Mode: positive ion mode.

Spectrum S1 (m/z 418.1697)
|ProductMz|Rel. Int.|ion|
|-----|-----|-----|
|85.0283|11|C4H5O2+|
|97.0280|3||
|127.0387|3||
|137.0594|29|C8H9O2+|
|145.0495|4||
|161.0594|13|C10H9O2+|
|175.0751|22|C11H11O2+|
|179.0699|9|C10H11O3+|
|221.0803|100|C12H13O4+|
-> C18H28NO10+; most likely C18H24O10 as [M+NH4]+. No structure assigned. (p = 0.99). Retention 3.9 min.

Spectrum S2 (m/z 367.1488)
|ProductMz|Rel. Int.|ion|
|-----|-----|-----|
|84.0442|23|C4H6NO+|
|101.0708|8|C4H9N2O+|
|102.0547|8|C4H8NO2+|
|129.0656|5|C5H9N2O2+|
|130.0496|100|C5H8NO3+|
|137.0594|96|C8H9O2+|
|147.0760|73|C5H11N2O3+|
|163.0385|3||
|175.0749|5|C11H11O2+|
|178.0857|3||
|179.0699|5|C10H11O3+|
|203.0697|61|C12H11O3+|
|220.0962|21|C12H14NO3+|
|221.0802|24|C12H13O4+|
-> C17H23N2O7+; most likely C17H22N2O7 as [M+H]+. No structure assigned. (p = 0.97). Retention 4.2 min.

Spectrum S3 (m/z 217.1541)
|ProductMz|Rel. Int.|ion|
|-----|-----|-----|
|71.0854|10|C5H11+|
|84.0443|23|C4H6NO+|
|88.1119|100|C5H14N+|
|130.0497|14|C5H8NO3+ (C5H13N lost)|
|171.1488|16|C9H19N2O+ (CH2O2 lost)|
|200.1277|77|C10H18NO3+ (NH3 lost)|
|217.1543|9|C10H21N2O3+ (precursor)|
-> C10H21N2O3+; most likely C10H20N2O3 as [M+H]+. No structure assigned. Likely class: Carboxylic acids and derivatives. (p = 1.00). Retention 3.8 min.
Possible structures for C10H20N2O3 [M+H]+ (probability): 17% 2-amino-5-oxo-5-(pentylamino)pentanoic acid, CCCCCNC(=O)CCC(N)C(=O)O | 8% CC(C)CCNC(=O)CCC(N)C(=O)O (in silico) | 5% 2-amino-5-(2-methylbutylamino)-5-oxopentanoic acid, CCC(C)CNC(=O)CCC(N)C(=O)O (in silico) | 70% other

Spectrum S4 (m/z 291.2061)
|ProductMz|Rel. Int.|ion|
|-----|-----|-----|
|132.0805|6|C9H10N+|
|149.1071|15|C9H13N2+|
|175.0862|11|C10H11N2O+|
|273.1954|100|C17H25N2O+ (H2O lost)|
|291.2070|3|C17H27N2O2+ (precursor)|
-> C17H27N2O2+; most likely C17H26N2O2 as [M+H]+. No structure assigned. Likely class: Pyridines and derivatives. (p = 1.00). Retention 4.6 min.

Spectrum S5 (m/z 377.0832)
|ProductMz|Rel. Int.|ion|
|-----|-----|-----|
|70.0650|1||
|86.0960|2||
|135.0050|1||
|159.0909|1||
|163.0387|13|C9H7O3+ caffeoyl acylium|
|179.0315|6|C7H8NaO4+|
|185.0203|16|C9H6NaO3+|
|188.0704|1||
|197.0414|15|C7H10NaO5+|
|203.0305|1||
|215.0521|40|C7H12NaO6+|
|331.0775|4||
|359.0730|12|C16H16NaO8+ (H2O lost)|
|377.0834|100|C16H18NaO9+ (precursor)|
-> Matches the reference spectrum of Chlorogenic Acid. Formula C16H18O9, ion [M+Na]+, structure O=C(C=Cc1ccc(O)c(O)c1)OC1CC(O)(C(=O)O)CC(O)C1O. Compound class: Organic oxygen compounds > Organooxygen compounds. Retention 3.9 min.

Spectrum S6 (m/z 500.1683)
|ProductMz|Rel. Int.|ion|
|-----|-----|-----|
|76.0214|37|C2H6NS+|
|116.0161|3||
|130.0497|8|C5H8NO3+|
|144.0110|6|C5H6NO2S+|
|151.0751|16|C9H11O2+|
|162.0216|55|C5H8NO3S+|
|163.0382|4||
|179.0482|100||
|193.0856|44|C11H13O3+|
|215.0475|4|C8H11N2O3S+|
|233.0586|32||
|245.0587|5||
|291.0635|5|C10H15N2O6S+|
|308.0904|17||
-> C21H30N3O9S+; most likely C21H29N3O9S as [M+H]+. No structure assigned. Likely class: Carboxylic acids and derivatives. (p = 0.99). Retention 3.8 min.

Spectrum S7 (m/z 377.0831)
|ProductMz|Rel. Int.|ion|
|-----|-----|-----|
|70.0649|2||
|86.0961|4||
|120.0803|1||
|127.0862|2||
|155.0810|2||
|163.0384|12|C9H7O3+ caffeoyl acylium|
|179.0307|7|C7H8NaO4+|
|185.0206|16|C9H6NaO3+|
|197.0418|12|C7H10NaO5+|
|215.0521|44|C7H12NaO6+|
|331.0775|5||
|359.0735|13|C16H16NaO8+ (H2O lost)|
|377.0833|100|C16H18NaO9+ (precursor)|
-> Level 2: Chlorogenic Acid | C16H18O9 | [M+Na]+ | O=C(C=Cc1ccc(O)c(O)c1)OC1CC(O)(C(=O)O)CC(O)C1O. (Organic oxygen compounds / Organooxygen compounds). Retention 3.9 min.

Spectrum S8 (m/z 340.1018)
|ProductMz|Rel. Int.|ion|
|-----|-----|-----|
|85.0282|3||
|105.0180|3||
|119.0489|6|C8H7O+|
|127.0387|3||
|147.0437|14|C9H7O2+|
|148.0470|5||
|175.0385|62|C10H7O3+|
|207.0647|100|C11H11O4+|
-> Ion formula C15H18NO8+; adduct and structure open. (p = 1.00). Retention 4.4 min.

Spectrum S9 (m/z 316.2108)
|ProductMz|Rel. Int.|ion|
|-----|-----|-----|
|62.0601|6|C2H8NO+|
|81.0698|3||
|102.0912|100|C5H12NO+|
|115.0386|4||
|123.1166|24|C9H15+|
|128.1068|4||
|316.2112|23|C16H30NO5+ (precursor)|
-> C16H30NO5+; most likely C16H29NO5 as [M+H]+. No structure assigned. Likely class: Fatty Acyls. (p = 0.91). Retention 3.8 min.
Possible structures for C16H29NO5 [M+H]+ (probability): 11% COC(=O)CCC(=O)OCCN1C(C)(C)CC(O)CC1(C)C | 3% CC1(C)CC(OC(=O)CCCC(=O)O)CC(C)(C)N1CCO (in silico) | 3% COC(=O)CCC(=O)OC1CC(C)(C)N(CCO)C(C)(C)C1 (in silico) | 83% other

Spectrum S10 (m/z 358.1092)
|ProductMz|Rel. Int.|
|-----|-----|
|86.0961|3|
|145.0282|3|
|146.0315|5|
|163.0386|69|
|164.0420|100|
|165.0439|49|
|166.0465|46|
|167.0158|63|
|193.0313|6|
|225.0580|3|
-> Unknown. Retention 3.9 min.

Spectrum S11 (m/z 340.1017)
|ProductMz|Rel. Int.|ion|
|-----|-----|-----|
|91.0541|2||
|119.0489|8|C8H7O+|
|147.0437|13|C9H7O2+|
|175.0386|79|C10H7O3+|
|207.0647|100|C11H11O4+|
-> Ion formula C15H18NO8+; adduct and structure open. (p = 1.00). Retention 4.2 min.

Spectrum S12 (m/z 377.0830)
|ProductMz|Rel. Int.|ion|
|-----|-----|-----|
|51.9004|1||
|129.0544|3||
|163.0387|14|C9H7O3+ caffeoyl acylium|
|179.0316|8|C7H8NaO4+|
|185.0208|18|C9H6NaO3+|
|197.0421|18|C7H10NaO5+|
|215.0523|42|C7H12NaO6+|
|309.2528|1||
|331.0792|6||
|359.0737|17|C16H16NaO8+ (H2O lost)|
|377.0836|100|C16H18NaO9+ (precursor)|
-> Level 2: Chlorogenic Acid | C16H18O9 | [M+Na]+ | O=C(C=Cc1ccc(O)c(O)c1)OC1CC(O)(C(=O)O)CC(O)C1O. Belongs to Organooxygen compounds. Retention 3.8 min.

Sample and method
Organism: Nicotiana benthamiana
MS platform: Q Exactive
Preparation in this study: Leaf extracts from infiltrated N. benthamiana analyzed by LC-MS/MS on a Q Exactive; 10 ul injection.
Material: leaf
Treatment: no labeled substrate
Genotype: expressing PmSPS1 and PmSPS2
Study: Kava enzyme expression in Nicotiana benthamiana
